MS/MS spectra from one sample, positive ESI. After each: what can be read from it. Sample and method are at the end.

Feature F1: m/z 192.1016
strong (>30%): 150.091 [C9H12NO+] 192.101 [precursor]
medium (5-30%): 107.073 [C7H9N+•] 108.081 [C7H10N+] 134.060 [C8H8NO+] 149.083 [C9H11NO+•] 173.071 174.095 181.076
weak (<5%): 105.069 106.064 [C7H8N+] 109.086 119.085 [C9H11+] 130.066 132.082 133.101 135.042 145.100 148.077 151.094 155.062 162.052
Interpretation: Ion formula C11H14NO2+; adduct and structure open. Observed at 2.4 min.

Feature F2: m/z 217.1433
strong (>30%): 121.101
medium (5-30%): 105.071 107.086 [C8H11+] 122.106 135.117
weak (<5%): 97.062 103.057 106.074 108.090 116.070 117.072 119.085 123.081 125.061 133.079 145.101 151.111 155.082 162.060 163.111 172.080 181.123
Interpretation: Ion formula C11H21O4+; adduct and structure open. Another ion of the same compound would help confirm this. Observed at 2.6 min.

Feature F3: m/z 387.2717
strong (>30%): 205.130 [C10H18N2NaO+]
medium (5-30%): 178.120 [C9H17NNaO+] 206.134
weak (<5%): 99.044 107.085 119.086 121.101 133.099 135.080 137.095 139.077 149.095 153.092 157.099 163.111 165.089 179.108 179.119 183.102 196.130 207.138 223.139
Interpretation: Ion formula C20H36N4NaO2+; adduct and structure open. Observed at 3.5 min.

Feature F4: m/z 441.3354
strong (>30%): 197.133 [C15H17+] 269.153 [C18H21O2+] 283.168 [C19H23O2+] 423.324 [C29H43O2+]
medium (5-30%): 121.101 133.101 147.117 [C11H15+] 159.117 [C12H15+] 183.115 189.090 [C12H13O2+] 209.130 241.158 [C17H21O+] 251.142 255.174 [C18H23O+] 265.158 284.174 285.182 301.181 337.289 [C25H37+] 395.330 [C28H43O+] 405.315 [C29H41O+] 424.328
Interpretation: Ion formula C29H45O3+; adduct and structure open. Observed at 4.7 min.

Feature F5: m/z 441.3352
strong (>30%): 107.085 [C8H11+] 109.101 [C8H13+] 119.085 [C9H11+] 121.102 135.117 145.101 163.110 185.131 187.113 [C13H15O+] 189.090 [C12H13O2+] 225.128 [C16H17O+] 237.163 [C18H21+] 255.175 [C18H23O+] 269.155 283.168 [C19H23O2+] 283.205 [C20H27O+] 301.179 [C19H25O3+] 311.237 [C22H31O+] 395.328 [C28H43O+] 396.332 423.326 [C29H43O2+]
medium (5-30%): 173.132 [C13H17+]
Interpretation: Ion formula C29H45O3+; adduct and structure open. Observed at 5.3 min.

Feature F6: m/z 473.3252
strong (>30%): 107.085 [C8H11+] 109.102 121.102 133.102 135.117 145.102 147.115 159.116 [C12H15+] 161.132 [C12H17+] 175.149 177.091 [C11H13O2+] 179.107 [C11H15O2+] 185.132 [C14H17+] 187.148 [C14H19+] 189.162 199.149 201.163 [C15H21+] 203.179 [C15H23+] 213.164 [C16H21+] 217.160 241.158 [C17H21O+] 473.319
Interpretation: Ion formula C29H45O5+; adduct and structure open. Observed at 5.5 min.
Chance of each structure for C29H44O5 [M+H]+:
CC(=O)C1CCC2(C(=O)O)CCC3(C)C(CCC4C5(C)CCC(=O)C(C)(C)C5C(O)CC43C)C12: 0.19
not listed: 0.81

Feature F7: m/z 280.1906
strong (>30%): 224.128 [C12H18NO3+] 280.189 [precursor]
medium (5-30%): 150.091 [C9H12NO+] 152.108 [C9H14NO+] 195.088 [C10H13NO3+•] 225.131
weak (<5%): 95.086 109.100 136.111 137.098 165.090 182.117 194.081 196.094 209.105 251.151
Interpretation: Ion C16H26NO3+, likely [M+H]+ of C16H25NO3; structure open. Observed at 6.0 min.

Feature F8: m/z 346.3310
strong (>30%): 292.300 [C20H38N+] 310.310 [C20H40NO+] 328.323
medium (5-30%): 95.086 [C7H11+] 105.034 106.037 107.086 [C8H11+] 121.101 123.115 164.080 254.279 264.268 [C18H34N+] 280.300 [C19H38N+] 282.316 [C19H40N+] 293.295 298.310 [C19H40NO+] 299.308 311.313 329.326 346.331 [precursor]
weak (<5%): 109.064 [C7H9O+] 284.295 [C18H38NO+]
Interpretation: Ion C20H44NO3+, likely [M+H]+ of C20H43NO3; structure open. Observed at 6.1 min.

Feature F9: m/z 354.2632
strong (>30%): 182.117 [C10H16NO2+] 200.128 [C10H18NO3+] 312.253 [C18H34NO3+]
medium (5-30%): 109.101 [C8H13+] 119.087 136.112 [C9H14N+] 137.095 [C9H13O+] 154.122 [C9H16NO+] 164.107 [C10H14NO+] 165.091 [C10H13O2+] 183.103 196.136 201.132 206.118 224.128 [C12H18NO3+] 294.239
weak (<5%): 147.082 166.092 178.122 242.138 [C12H20NO4+] 313.253 354.264 [precursor]
Interpretation: Ion formula C20H36NO4+; adduct and structure open. Observed at 6.1 min.

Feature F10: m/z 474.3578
strong (>30%): 109.101 [C8H13+] 135.117 147.116 [C11H15+] 149.132 [C11H17+] 177.162 456.345 [C29H46NO3+] 457.347
medium (5-30%): 107.086 [C8H11+] 121.101 145.100 153.053 159.117 [C12H15+] 173.131 175.148 [C13H19+] 189.164 [C14H21+] 191.178 199.148 [C15H19+] 203.178 217.122 [C14H17O2+] 275.277 411.321 427.359
Interpretation: Ion formula C29H48NO4+; adduct and structure open. Observed at 6.6 min.

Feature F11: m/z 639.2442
strong (>30%): 517.223 535.235 [C32H31N4O4+] 552.238 [C34H34NO6+] 553.240 579.224 [C33H31N4O6+] 580.230 621.237 639.243 [precursor]
medium (5-30%): 465.191 479.212 480.215 [C31H30NO4+] 506.194 507.243 508.239 518.225 536.238 537.216 [C33H31NO6+•] 551.223 561.213 [C33H29N4O5+] 562.216 [C30H32N3O8+] 595.257 [C34H35N4O6+] 622.237
Interpretation: Ion C35H35N4O8+, likely [M+H]+ of C35H34N4O8; structure open. Observed at 6.8 min.

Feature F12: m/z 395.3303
strong (>30%): 107.085 [C8H11+] 109.101 [C8H13+] 145.099 157.101 [C12H13+] 171.117 [C13H15+] 183.117 [C14H15+] 185.131 195.118 197.133 [C15H17+] 199.149 209.133 [C16H17+] 211.148 [C16H19+] 251.179 [C19H23+] 253.195 [C19H25+]
medium (5-30%): 121.101 143.086 [C11H11+] 155.087 169.099 213.161 223.147 [C17H19+] 225.161 269.192
Interpretation: Ion formula C28H43O+; adduct and structure open. Likely class: Steroids and steroid derivatives. Observed at 7.2 min.
Chance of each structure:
Cerevisterol, CC(C)C(C)C=CC(C)C1CCC2C3=CC(O)C4(O)CC(O)CCC4(C)C3CCC21C as [M+H-2H2O]+: 0.16
ergosta-5,7,22,24(28)-tetraen-3beta-ol, C=C(C=CC(C)C1CCC2C3=CC=C4CC(O)CCC4(C)C3CCC21C)C(C)C as [M+H]+: 0.14
2beta,3beta,12alpha-trihydroxyergosta-7,22-diene, CC(C)C(C)C=CC(C)C1CCC2C3=CCC4CC(O)C(O)CC4(C)C3CC(O)C21C as [M+H-2H2O]+: 0.06
not listed: 0.64

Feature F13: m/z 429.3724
strong (>30%): 95.086 [C7H11+] 107.084 109.101 [C8H13+] 123.117 [C9H15+] 135.115 137.134 149.133 [C11H17+] 191.179 [C14H23+] 203.180 [C15H23+] 205.194 427.339
medium (5-30%): 110.105 121.103 124.119 133.098 147.116 [C11H15+] 161.133 [C12H17+] 163.148 [C12H19+] 179.142 [C12H19O+] 189.163 [C14H21+] 206.197 427.381
Interpretation: Ion formula C29H49O2+; adduct and structure open. Observed at 7.7 min.

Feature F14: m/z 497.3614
strong (>30%): 199.112 [C14H15O+] 217.123 [C14H17O2+] 419.333 [C30H43O+]
medium (5-30%): 109.102 121.101 149.093 173.096 [C12H13O+] 175.112 [C12H15O+] 175.147 [C13H19+] 187.113 189.128 213.127 [C15H17O+] 214.133 218.126 231.139 389.283 393.313 [C28H41O+] 420.335 421.338 437.340 [C30H45O2+] 495.344
weak (<5%): 199.152
Interpretation: Ion formula C32H49O4+; adduct and structure open. Observed at 7.8 min.

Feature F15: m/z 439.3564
strong (>30%): 135.080 [C9H11O+] 189.126 [C13H17O+] 219.138 [C14H19O2+]
medium (5-30%): 109.101 [C8H13+] 123.116 [C9H15+] 137.132 [C10H17+] 147.080 [C10H11O+] 149.133 [C11H17+] 161.095 [C11H13O+] 175.113 177.163 187.111 [C13H15O+] 189.163 [C14H21+] 190.131 201.127 [C14H17O+] 203.180 [C15H23+] 215.142 [C15H19O+] 219.173 [C15H23O+] 220.141 233.154 [C15H21O2+] 353.283 [C25H37O+] 423.324 [C29H43O2+]
Interpretation: Ion C30H47O2+, likely [M+H]+ of C30H46O2; structure open. Observed at 7.9 min.

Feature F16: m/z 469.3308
strong (>30%): 95.086 [C7H11+] 109.101 [C8H13+] 137.133 [C10H17+] 149.131 [C11H17+] 205.195 [C15H25+] 395.329 [C28H43O+] 423.326 [C29H43O2+] 424.330 441.337 [C29H45O3+] 469.333 [precursor]
medium (5-30%): 107.086 [C8H11+] 121.065 [C8H9O+] 133.101 135.118 163.150 175.112 [C12H15O+] 175.150 189.168 191.146 191.181 425.343 451.319 [C30H43O3+]
Interpretation: Ion formula C30H45O4+; adduct and structure open. Observed at 7.9 min.

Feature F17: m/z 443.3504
strong (>30%): 107.083 123.115 133.102 135.117 137.131 145.103 149.135 157.100 [C12H13+] 161.132 [C12H17+] 173.132 [C13H17+] 187.148 [C14H19+] 189.165 [C14H21+] 191.177 203.180 [C15H23+] 205.194 339.268 [C24H35O+] 340.274 [C24H36O+•] 383.332 [C27H43O+] 424.355 425.344 426.342 441.362
Interpretation: Ion formula C29H47O3+; adduct and structure open. Observed at 8.0 min.

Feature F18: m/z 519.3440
strong (>30%): 459.322 [C30H44NaO2+] 460.327 519.343 [precursor]
medium (5-30%): 461.333
weak (<5%): 109.102 123.118 135.080 135.115 149.098 149.130 201.164 203.142 205.159 205.195 206.197 217.157 219.212 341.282 423.363 424.365 477.335 479.348
Interpretation: Ion formula C32H48NaO4+; adduct and structure open. Another ion of the same compound would help confirm this. Observed at 8.0 min.

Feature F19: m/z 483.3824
strong (>30%): 95.086 [C7H11+] 107.086 [C8H11+] 109.101 [C8H13+] 123.117 [C9H15+] 133.065 [C9H9O+] 135.080 [C9H11O+] 135.116 149.096 [C10H13O+] 149.133 [C11H17+] 161.095 163.149 [C12H19+] 175.111 [C12H15O+] 203.143 [C14H19O+] 205.158 [C14H21O+] 205.195 [C15H25+] 219.209 423.360 [C30H47O+]
medium (5-30%): 121.101 137.132 [C10H17+] 189.164 [C14H21+] 201.163 [C15H21+] 217.159 [C15H21O+]
Interpretation: Ion C32H51O3+, likely [M+H]+ of C32H50O3; structure open. Observed at 8.1 min.

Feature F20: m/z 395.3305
strong (>30%): 157.101 [C12H13+] 183.118 [C14H15+] 185.132 [C14H17+] 197.132 [C15H17+] 199.147 [C15H19+] 209.132 [C16H17+] 211.148 [C16H19+] 213.163 [C16H21+] 223.147 [C17H19+] 225.160 237.163 [C18H21+] 251.179 [C19H23+] 253.195 [C19H25+]
medium (5-30%): 143.086 [C11H11+] 145.099 159.116 [C12H15+] 169.101 [C13H13+] 171.118 [C13H15+] 269.189 [C19H25O+] 293.228 377.316 395.326 [precursor]
Interpretation: Ion formula C28H43O+; adduct and structure open. Observed at 8.1 min.
Chance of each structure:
Cerevisterol, CC(C)C(C)C=CC(C)C1CCC2C3=CC(O)C4(O)CC(O)CCC4(C)C3CCC21C as [M+H-2H2O]+: 0.17
ergosta-5,7,22,24(28)-tetraen-3beta-ol, C=C(C=CC(C)C1CCC2C3=CC=C4CC(O)CCC4(C)C3CCC21C)C(C)C as [M+H]+: 0.14
2beta,3beta,12alpha-trihydroxyergosta-7,22-diene, CC(C)C(C)C=CC(C)C1CCC2C3=CCC4CC(O)C(O)CC4(C)C3CC(O)C21C as [M+H-2H2O]+: 0.06
not listed: 0.63

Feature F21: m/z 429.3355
strong (>30%): 107.085 [C8H11+] 121.100 133.101 135.117 145.100 147.115 149.059 [C9H9O2+] 149.133 [C11H17+] 159.117 [C12H15+] 161.133 [C12H17+] 163.148 [C12H19+] 173.097 [C12H13O+] 175.111 [C12H15O+] 187.112 [C13H15O+] 187.149 [C14H19+] 189.128 [C13H17O+] 191.106 [C12H15O2+] 215.142 [C15H19O+] 269.190 [C19H25O+] 393.314 [C28H41O+] 411.327 [C28H43O2+] 429.337 [precursor]
Interpretation: Ion C28H45O3+, likely [M+H]+ of C28H44O3; structure open. Observed at 8.1 min.
Chance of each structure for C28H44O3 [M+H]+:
Ergosterol peroxide, CC(C)C(C)C=CC(C)C1CCC2C1(C)CCC1C23C=CC2(CC(O)CCC12C)OO3: 0.30
CC(C)CC=CC(C)C1CCC2C1(C)CCC1C23C=CC2(CC(C)(O)CCC12C)OO3: 0.09
CC(C)C(C)C=CC(C)C1CCC2(C)C1CCC1C3(C)CCC(O)CC34C=CC12OO4: 0.04
not listed: 0.57

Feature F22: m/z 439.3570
strong (>30%): 439.357 [precursor]
medium (5-30%): 109.101 [C8H13+] 121.100 123.116 [C9H15+] 133.101 135.114 137.133 [C10H17+] 149.096 [C10H13O+] 149.132 [C11H17+] 161.132 [C12H17+] 163.148 [C12H19+] 175.147 [C13H19+] 177.127 [C12H17O+] 187.149 [C14H19+] 189.162 191.178 205.159 [C14H21O+] 205.194 [C15H25+] 207.174 [C14H23O+] 233.153 [C15H21O2+] 233.189 [C16H25O+] 287.237 [C20H31O+]
Interpretation: Ion formula C30H47O2+; adduct and structure open. Observed at 8.4 min.

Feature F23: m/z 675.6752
strong (>30%): 321.316 [C22H41O+] 338.342 [C22H44NO+]
medium (5-30%): 97.101 [C7H13+] 111.117 [C8H15+] 121.102 128.107 [C7H14NO+] 135.116 139.111 [C9H15O+] 142.123 [C8H16NO+] 149.133 [C11H17+] 184.169 [C11H22NO+] 240.234 303.304 [C22H39+] 304.309 322.319 339.345
weak (<5%): 95.086 [C7H11+] 163.149 [C12H19+] 170.153 [C10H20NO+] 177.164 [C13H21+] 212.202 226.221
Interpretation: Ion formula C44H87N2O2+; adduct and structure open. Likely class: Fatty Acyls. Observed at 8.4 min.

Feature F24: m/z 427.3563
strong (>30%): 427.356 [precursor]
medium (5-30%): 107.086 135.117 147.116 [C11H15+] 149.132 [C11H17+] 157.101 [C12H13+] 159.117 [C12H15+] 175.111 [C12H15O+] 199.147 [C15H19+] 253.196 [C19H25+] 271.206 [C19H27O+] 409.347 [C29H45O+] 410.350
weak (<5%): 97.101 [C7H13+] 109.101 [C8H13+] 121.101 133.101 145.100 173.132 [C13H17+] 197.132 [C15H17+] 269.190 [C19H25O+] 391.335 [C29H43+]
Interpretation: Ion C29H47O2+, likely [M+H]+ of C29H46O2; structure open. Observed at 8.5 min.

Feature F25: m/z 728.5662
strong (>30%): 276.268 [C19H34N+]
medium (5-30%): 228.086 [C10H14NO5+] 247.243 [C18H31+] 259.243 [C19H31+] 272.258 [C16H34NO2+] 277.272 294.277 368.317 [C22H42NO3+] 530.493 [C35H64NO2+] 548.500
weak (<5%): 133.102 260.247 273.260 295.282 338.305 350.306 400.234 453.332 512.354 531.494 532.504 624.483
Interpretation: Lipid HexCer 35:2;O3 (C41H77NO9, [M+H]+); chains and positions are not fixed. Observed at 8.8 min.

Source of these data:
Sample origin: Atta texana
MS platform: maXis
Run details: material: fungus garden; method: C18 reversed phase LC, maXis Q-TOF, ESI positive; setting: fungus garden layer D; extract: dichloromethane-methanol (2:1)
Data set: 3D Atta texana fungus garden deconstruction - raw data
